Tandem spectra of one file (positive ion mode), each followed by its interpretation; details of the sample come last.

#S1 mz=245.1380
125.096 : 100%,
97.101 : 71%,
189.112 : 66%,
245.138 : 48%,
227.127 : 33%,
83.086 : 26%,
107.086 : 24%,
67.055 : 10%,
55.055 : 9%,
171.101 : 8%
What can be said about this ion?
Fragments: 125.096 C8H13O+, 97.101 C7H13+. Ion formula C12H21O5+; adduct and structure open. It comes off at 187 s.

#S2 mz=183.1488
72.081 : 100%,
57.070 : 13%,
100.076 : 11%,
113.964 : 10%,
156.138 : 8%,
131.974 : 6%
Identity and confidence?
Fragment formulas: 156.138 C9H18NO+, 100.076 C5H10NO+, 72.081 C4H10N+, 57.070 C4H9+. Ion formula C10H19N2O+; adduct and structure open. It comes off at 193 s.

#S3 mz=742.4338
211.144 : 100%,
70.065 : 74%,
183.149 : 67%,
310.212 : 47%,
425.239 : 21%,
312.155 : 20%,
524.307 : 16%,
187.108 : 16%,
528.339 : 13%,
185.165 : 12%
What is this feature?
Fragment formulas: 211.144 C11H19N2O2+, 183.149 C10H19N2O+, 70.065 C4H8N+. Ion C34H60N7O11+, likely [M+H]+ of C34H59N7O11; structure open. Likely class: Carboxylic acids and derivatives. It comes off at 194 s.

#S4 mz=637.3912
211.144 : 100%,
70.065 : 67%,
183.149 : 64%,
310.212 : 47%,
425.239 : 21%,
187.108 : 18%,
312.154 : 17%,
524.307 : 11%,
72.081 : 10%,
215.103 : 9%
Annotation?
Main product ions: 211.144 C11H19N2O2+, 70.065 C4H8N+. Ion C31H53N6O8+, likely [M+H]+ of C31H52N6O8; structure open. It comes off at 194 s.

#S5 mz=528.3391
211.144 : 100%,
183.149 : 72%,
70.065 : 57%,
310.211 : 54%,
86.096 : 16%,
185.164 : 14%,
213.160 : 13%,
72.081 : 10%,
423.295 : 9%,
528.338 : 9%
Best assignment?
Assigned ions: 310.211 C16H28N3O3+, 211.144 C11H19N2O2+, 185.164 C10H21N2O+, 183.149 C10H19N2O+, 86.096 C5H12N+, 70.065 C4H8N+. Ion C25H46N5O7+, likely [M+H]+ of C25H45N5O7; structure open. Likely class: Polypeptides. It comes off at 194 s.

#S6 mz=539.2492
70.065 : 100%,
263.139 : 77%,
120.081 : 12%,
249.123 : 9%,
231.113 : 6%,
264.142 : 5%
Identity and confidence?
Assigned ions: 263.139 C14H19N2O3+, 70.065 C4H8N+. Ion formula C28H35N4O7+; adduct and structure open. Likely class: Polypeptides. It comes off at 209 s.

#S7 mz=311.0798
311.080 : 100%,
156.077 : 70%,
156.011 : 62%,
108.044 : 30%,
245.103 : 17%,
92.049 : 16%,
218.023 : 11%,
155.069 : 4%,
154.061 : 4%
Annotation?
Peaks explained: 156.077 C6H10N3O2+, 156.011 C6H6NO2S+, 108.044 C6H6NO+. [M+H]+ of Sulfadimethoxine (C12H14N4O4S); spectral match. COc1cc(NS(=O)(=O)c2ccc(N)cc2)nc(OC)n1 Alternative with the same formula: Sulfadoxine (COc1ncnc(NS(=O)(=O)c2ccc(N)cc2)c1OC). Compound class: Benzenoids / Benzene and substituted derivatives. It comes off at 217 s.

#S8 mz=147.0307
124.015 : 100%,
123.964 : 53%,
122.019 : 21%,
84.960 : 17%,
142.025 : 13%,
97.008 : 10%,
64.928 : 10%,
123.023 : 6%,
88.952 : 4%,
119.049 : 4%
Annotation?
No confident match or formula. It comes off at 223 s.

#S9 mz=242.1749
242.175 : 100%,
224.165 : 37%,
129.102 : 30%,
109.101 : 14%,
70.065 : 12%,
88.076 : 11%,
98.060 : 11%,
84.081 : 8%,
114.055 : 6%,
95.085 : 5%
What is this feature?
Ion formula C13H24NO3+; adduct and structure open. It comes off at 237 s.

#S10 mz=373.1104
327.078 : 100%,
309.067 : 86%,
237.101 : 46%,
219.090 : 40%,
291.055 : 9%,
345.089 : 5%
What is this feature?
No annotation. It comes off at 245 s.

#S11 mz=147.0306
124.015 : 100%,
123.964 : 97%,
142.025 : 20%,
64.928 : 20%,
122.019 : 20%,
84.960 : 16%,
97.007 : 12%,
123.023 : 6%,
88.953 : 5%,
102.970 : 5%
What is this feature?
Unassigned. It comes off at 256 s.

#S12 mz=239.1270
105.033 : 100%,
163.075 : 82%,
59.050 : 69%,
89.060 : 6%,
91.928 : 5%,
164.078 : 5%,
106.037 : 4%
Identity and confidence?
Fragments: 163.075 C10H11O2+, 105.033 C7H5O+, 59.050 C3H7O+. Ion C13H19O4+, likely [M+H]+ of C13H18O4; structure open. It comes off at 257 s.
Possible structures for C13H18O4 [M+H]+ (probability): 2-[2-(2-methoxyethoxy)ethoxy]-1-phenylethanone, COCCOCCOCC(=O)c1ccccc1 0.14; 1-(2-hydroxypropoxy)propan-2-yl benzoate, CC(O)COCC(C)OC(=O)c1ccccc1 0.09; none of these 0.77

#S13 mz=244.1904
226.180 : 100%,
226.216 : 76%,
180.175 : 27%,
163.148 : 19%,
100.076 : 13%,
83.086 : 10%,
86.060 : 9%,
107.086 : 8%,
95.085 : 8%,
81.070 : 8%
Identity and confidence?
Fragment formulas: 226.180 C13H24NO2+, 180.175 C12H22N+, 163.148 C12H19+, 100.076 C5H10NO+. Ion C13H26NO3+, likely [M+H]+ of C13H25NO3; structure open. It comes off at 262 s.
Possible structures for C13H25NO3 [M+H]+ (probability): 13-amino-13-oxotridecanoic acid, NC(=O)CCCCCCCCCCCC(=O)O (in silico) 0.09; N-Undecanoylglycine, CCCCCCCCCCC(=O)NCC(=O)O 0.05; none of these 0.86

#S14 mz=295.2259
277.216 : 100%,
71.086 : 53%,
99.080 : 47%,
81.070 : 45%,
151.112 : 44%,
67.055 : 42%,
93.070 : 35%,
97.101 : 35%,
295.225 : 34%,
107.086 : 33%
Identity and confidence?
Peaks explained: 277.216 C18H29O2+, 99.080 C6H11O+, 81.070 C6H9+, 71.086 C5H11+. Ion formula C18H31O3+; adduct and structure open. Likely class: Fatty Acyls. It comes off at 263 s.

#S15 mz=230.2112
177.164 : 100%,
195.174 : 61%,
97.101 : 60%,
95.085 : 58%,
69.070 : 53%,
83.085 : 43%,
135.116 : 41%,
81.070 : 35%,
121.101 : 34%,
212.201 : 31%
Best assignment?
Ion C13H28NO2+, likely [M+H]+ of C13H27NO2; structure open. Likely class: Fatty Acyls. It comes off at 268 s.
Possible structures for C13H27NO2 [M+H]+ (probability): NC(=O)CCCCCCCCCCCCO (in silico) 0.07; 13-amino-tridecanoic acid, NCCCCCCCCCCCCC(=O)O 0.05; 12-aminotridecanoic acid, CC(N)CCCCCCCCCCC(=O)O 0.05; none of these 0.83

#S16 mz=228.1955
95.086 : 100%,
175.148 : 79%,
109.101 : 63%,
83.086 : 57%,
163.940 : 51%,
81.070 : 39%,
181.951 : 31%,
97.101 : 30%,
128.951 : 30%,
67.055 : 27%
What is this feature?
Assigned ions: 175.148 C13H19+, 109.101 C8H13+, 95.086 C7H11+, 83.086 C6H11+. Ion formula C13H26NO2+; adduct and structure open. It comes off at 281 s.

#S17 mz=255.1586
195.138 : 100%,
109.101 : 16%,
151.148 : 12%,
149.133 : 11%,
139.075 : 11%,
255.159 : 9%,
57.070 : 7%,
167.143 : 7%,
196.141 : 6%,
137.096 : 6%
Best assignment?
Main product ions: 195.138 C12H19O2+, 151.148 C11H19+, 149.133 C11H17+, 139.075 C8H11O2+, 109.101 C8H13+, 57.070 C4H9+. Ion C14H23O4+, likely [M+H]+ of C14H22O4; structure open. It comes off at 283 s.

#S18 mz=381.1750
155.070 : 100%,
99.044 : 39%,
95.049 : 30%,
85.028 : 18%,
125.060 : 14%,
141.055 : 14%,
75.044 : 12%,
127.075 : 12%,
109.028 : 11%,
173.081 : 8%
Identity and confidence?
Assigned ions: 155.070 C8H11O3+, 141.055 C7H9O3+, 125.060 C7H9O2+, 99.044 C5H7O2+, 95.049 C6H7O+, 85.028 C4H5O2+. Ion formula C16H29O10+; adduct and structure open. It comes off at 284 s.
Possible structures for C16H30O11 [M+H-H2O]+ (probability): COCC1OC(OC2C(COC)OC(O)C(OC)C2O)C(OC)C(O)C1O 0.30; COCC1OC(OC2C(COC)OC(O)C(O)C2OC)C(O)C(OC)C1O 0.12; none of these 0.58

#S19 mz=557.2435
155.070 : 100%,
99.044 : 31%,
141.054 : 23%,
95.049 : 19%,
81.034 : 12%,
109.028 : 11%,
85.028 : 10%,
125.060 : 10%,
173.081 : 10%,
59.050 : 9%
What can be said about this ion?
Fragments: 155.070 C8H11O3+, 141.054 C7H9O3+, 109.028 C6H5O2+, 99.044 C5H7O2+, 95.049 C6H7O+, 81.034 C5H5O+. Ion formula C23H41O15+; adduct and structure open. It comes off at 292 s.

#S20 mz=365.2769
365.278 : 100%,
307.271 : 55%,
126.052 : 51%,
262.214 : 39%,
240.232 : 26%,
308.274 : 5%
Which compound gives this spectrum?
Main product ions: 307.271 C17H36N2NaO+, 262.214 C15H29NNaO+, 126.052 C4H9NNaO2+. [M+Na]+ of C19H38N2O3: Lauramidopropyl betaine, CCCCCCCCCCCC(=O)NCCC[N+](C)(C)CC(=O)[O-], or an isomer much like it. Likely class: Carboxylic acids and derivatives. It comes off at 296 s.
Possible structures for C19H38N2O3 [M+Na]+ (probability): Lauramidopropyl betaine, CCCCCCCCCCCC(=O)NCCC[N+](C)(C)CC(=O)[O-] 0.94; none of these 0.06

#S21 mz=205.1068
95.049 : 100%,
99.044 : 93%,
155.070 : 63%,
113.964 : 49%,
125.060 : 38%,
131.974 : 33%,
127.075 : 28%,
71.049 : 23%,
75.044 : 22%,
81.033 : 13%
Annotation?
Fragments: 155.070 C8H11O3+, 125.060 C7H9O2+, 99.044 C5H7O2+, 95.049 C6H7O+. Ion formula C9H17O5+; adduct and structure open. It comes off at 299 s.

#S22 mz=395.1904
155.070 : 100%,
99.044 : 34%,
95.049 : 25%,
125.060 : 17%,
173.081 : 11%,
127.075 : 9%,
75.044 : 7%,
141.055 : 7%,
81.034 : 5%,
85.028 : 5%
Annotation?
Peaks explained: 155.070 C8H11O3+, 125.060 C7H9O2+, 99.044 C5H7O2+, 95.049 C6H7O+. Ion C17H31O10+, likely [M+H]+ of C17H30O10; structure open. It comes off at 300 s.
Possible structures for C17H30O10 [M+H]+ (probability): COCC1OC(OC2C3COC(O3)C(OC)C2OC)C(OC)C(OC)C1O (in silico) 0.10; COCC1OC(OC2C3COC(O3)C(O)C2OC)C(OC)C(OC)C1OC (in silico) 0.03; COCC1OC(OC2C=C(OC)C(O)OC2CO)C(OC)C(OC)C1OC 0.03; COCC1OC(OC2C3COC(O3)C(OC)C2OC)C(O)C(OC)C1OC (in silico) 0.03; none of these 0.81

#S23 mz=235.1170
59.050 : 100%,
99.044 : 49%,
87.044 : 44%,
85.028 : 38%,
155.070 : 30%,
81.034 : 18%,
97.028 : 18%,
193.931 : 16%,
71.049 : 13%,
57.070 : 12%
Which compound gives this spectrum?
Main product ions: 155.070 C8H11O3+, 99.044 C5H7O2+, 87.044 C4H7O2+, 85.028 C4H5O2+, 81.034 C5H5O+, 59.050 C3H7O+. Ion formula C10H19O6+; adduct and structure open. It comes off at 301 s.

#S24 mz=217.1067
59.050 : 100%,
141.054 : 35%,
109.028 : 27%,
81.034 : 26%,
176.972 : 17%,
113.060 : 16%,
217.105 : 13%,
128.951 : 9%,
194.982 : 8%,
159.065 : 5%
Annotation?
Peaks explained: 159.065 C7H11O4+, 141.054 C7H9O3+, 113.060 C6H9O2+, 109.028 C6H5O2+, 81.034 C5H5O+, 59.050 C3H7O+. Ion formula C10H17O5+; adduct and structure open. It comes off at 303 s.

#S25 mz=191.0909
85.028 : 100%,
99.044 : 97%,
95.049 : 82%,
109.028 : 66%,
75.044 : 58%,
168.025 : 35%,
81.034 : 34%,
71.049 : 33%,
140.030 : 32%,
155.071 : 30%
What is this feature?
Fragment formulas: 99.044 C5H7O2+, 95.049 C6H7O+, 85.028 C4H5O2+. Ion formula C8H15O5+; adduct and structure open. It comes off at 308 s.
Possible structures (probability): COCC1OC(O)C(OC)C(O)C1O as [M+H-H2O]+ 0.06; 2,4-dimethoxy-6,8-dioxabicyclo[3.2.1]octan-3-ol, COC1C2COC(O2)C(OC)C1O as [M+H]+ 0.03; 3,6-di-O-methyl-glucose, COCC1OC(O)C(O)C(OC)C1O as [M+H-H2O]+ 0.03; none of these 0.88

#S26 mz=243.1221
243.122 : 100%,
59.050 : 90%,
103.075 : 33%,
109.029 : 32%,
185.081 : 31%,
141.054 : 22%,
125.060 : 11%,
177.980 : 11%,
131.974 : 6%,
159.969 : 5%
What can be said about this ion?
Main product ions: 103.075 C5H11O2+, 59.050 C3H7O+. Ion formula C12H19O5+; adduct and structure open. It comes off at 311 s.

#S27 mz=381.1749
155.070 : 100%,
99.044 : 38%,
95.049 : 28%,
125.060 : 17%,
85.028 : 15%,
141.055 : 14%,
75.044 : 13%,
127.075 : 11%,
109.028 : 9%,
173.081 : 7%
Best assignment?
Fragment formulas: 155.070 C8H11O3+, 141.055 C7H9O3+, 125.060 C7H9O2+, 99.044 C5H7O2+, 95.049 C6H7O+, 85.028 C4H5O2+. Ion formula C16H29O10+; adduct and structure open. It comes off at 315 s.
Possible structures for C16H30O11 [M+H-H2O]+ (probability): COCC1OC(OC2C(COC)OC(O)C(OC)C2O)C(OC)C(O)C1O 0.30; COCC1OC(OC2C(COC)OC(O)C(O)C2OC)C(O)C(OC)C1O 0.12; none of these 0.58

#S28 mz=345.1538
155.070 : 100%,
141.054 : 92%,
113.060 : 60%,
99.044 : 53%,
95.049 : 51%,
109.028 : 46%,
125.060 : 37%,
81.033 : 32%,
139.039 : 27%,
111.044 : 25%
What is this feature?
Main product ions: 155.070 C8H11O3+, 141.054 C7H9O3+, 113.060 C6H9O2+, 99.044 C5H7O2+. Ion formula C16H25O8+; adduct and structure open. It comes off at 316 s.

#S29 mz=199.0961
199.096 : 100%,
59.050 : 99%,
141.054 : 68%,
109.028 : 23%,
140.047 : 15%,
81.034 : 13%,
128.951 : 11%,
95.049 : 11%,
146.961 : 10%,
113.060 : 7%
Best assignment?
Ion formula C10H15O4+; adduct and structure open. It comes off at 319 s.

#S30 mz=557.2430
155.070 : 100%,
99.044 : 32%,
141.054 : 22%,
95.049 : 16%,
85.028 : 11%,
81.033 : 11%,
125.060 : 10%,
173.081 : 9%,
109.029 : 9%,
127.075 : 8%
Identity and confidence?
Peaks explained: 155.070 C8H11O3+, 141.054 C7H9O3+, 99.044 C5H7O2+. Ion formula C23H41O15+; adduct and structure open. It comes off at 322 s.

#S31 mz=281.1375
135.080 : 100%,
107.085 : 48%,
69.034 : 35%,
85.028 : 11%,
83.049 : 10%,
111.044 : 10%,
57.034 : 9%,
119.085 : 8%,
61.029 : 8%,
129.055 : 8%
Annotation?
Peaks explained: 135.080 C9H11O+, 107.085 C8H11+, 69.034 C4H5O+. Ion formula C15H21O5+; adduct and structure open. It comes off at 329 s.
Possible structures for C15H22O6 [M+H-H2O]+ (probability): Cc1ccc(C2OC(CO)C(O)C(C(O)CO)O2)cc1C 0.27; Cc1ccc(C2OCC(O)C(C(O)C(O)CO)O2)cc1C 0.09; Cc1ccc(C2OCC(O)C(C(O)C(O)CO)O2)c(C)c1 0.07; none of these 0.57

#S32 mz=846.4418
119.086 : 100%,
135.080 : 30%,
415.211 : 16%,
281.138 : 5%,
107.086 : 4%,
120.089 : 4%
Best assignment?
Unknown. It comes off at 330 s.

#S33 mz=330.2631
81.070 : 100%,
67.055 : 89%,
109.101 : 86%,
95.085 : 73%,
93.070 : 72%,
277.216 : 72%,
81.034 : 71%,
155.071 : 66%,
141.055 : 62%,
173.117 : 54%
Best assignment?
Fragment formulas: 109.101 C8H13+, 81.070 C6H9+, 67.055 C5H7+. Ion formula C18H36NO4+; adduct and structure open. It comes off at 333 s.

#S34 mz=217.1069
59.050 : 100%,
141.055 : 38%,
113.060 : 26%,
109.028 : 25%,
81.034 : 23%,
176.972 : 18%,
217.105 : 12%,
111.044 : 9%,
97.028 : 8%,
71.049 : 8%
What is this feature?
Fragment formulas: 141.055 C7H9O3+, 113.060 C6H9O2+, 109.028 C6H5O2+, 59.050 C3H7O+. Ion formula C10H17O5+; adduct and structure open. It comes off at 334 s.

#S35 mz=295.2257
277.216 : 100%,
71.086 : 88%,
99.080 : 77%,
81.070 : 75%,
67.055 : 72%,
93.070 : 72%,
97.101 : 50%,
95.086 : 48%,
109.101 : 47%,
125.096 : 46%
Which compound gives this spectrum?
Assigned ions: 277.216 C18H29O2+, 71.086 C5H11+. Ion formula C18H31O3+; adduct and structure open. Likely class: Fatty Acyls. It comes off at 337 s.

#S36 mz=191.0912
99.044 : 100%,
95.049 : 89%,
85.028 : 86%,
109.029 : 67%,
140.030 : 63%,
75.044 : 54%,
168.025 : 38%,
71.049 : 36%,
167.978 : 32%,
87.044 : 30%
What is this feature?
Fragment formulas: 99.044 C5H7O2+, 95.049 C6H7O+, 85.028 C4H5O2+. Ion formula C8H15O5+; adduct and structure open. It comes off at 339 s.
Possible structures (probability): COCC1OC(O)C(OC)C(O)C1O as [M+H-H2O]+ 0.06; 2,4-dimethoxy-6,8-dioxabicyclo[3.2.1]octan-3-ol, COC1C2COC(O2)C(OC)C1O as [M+H]+ 0.03; 3,6-di-O-methyl-glucose, COCC1OC(O)C(O)C(OC)C1O as [M+H-H2O]+ 0.03; none of these 0.88

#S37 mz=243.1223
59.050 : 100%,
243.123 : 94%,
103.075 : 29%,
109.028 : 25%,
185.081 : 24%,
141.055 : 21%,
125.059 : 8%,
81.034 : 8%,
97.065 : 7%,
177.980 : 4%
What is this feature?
Main product ions: 109.028 C6H5O2+, 103.075 C5H11O2+, 59.050 C3H7O+. Ion formula C12H19O5+; adduct and structure open. It comes off at 341 s.

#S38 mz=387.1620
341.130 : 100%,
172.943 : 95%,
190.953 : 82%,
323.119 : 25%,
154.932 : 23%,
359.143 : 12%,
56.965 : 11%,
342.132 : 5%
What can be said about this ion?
No confident match or formula. It comes off at 343 s.

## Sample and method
Source: Homo sapiens
Acquired on: Q Exactive
Study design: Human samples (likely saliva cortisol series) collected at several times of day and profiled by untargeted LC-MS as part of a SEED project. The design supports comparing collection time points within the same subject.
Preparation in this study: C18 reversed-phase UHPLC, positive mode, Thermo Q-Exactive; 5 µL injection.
Run details: method: C18 reversed-phase, positive mode, Q Exactive; time: waking
Dataset: SEED - - part 1 Jan 2018
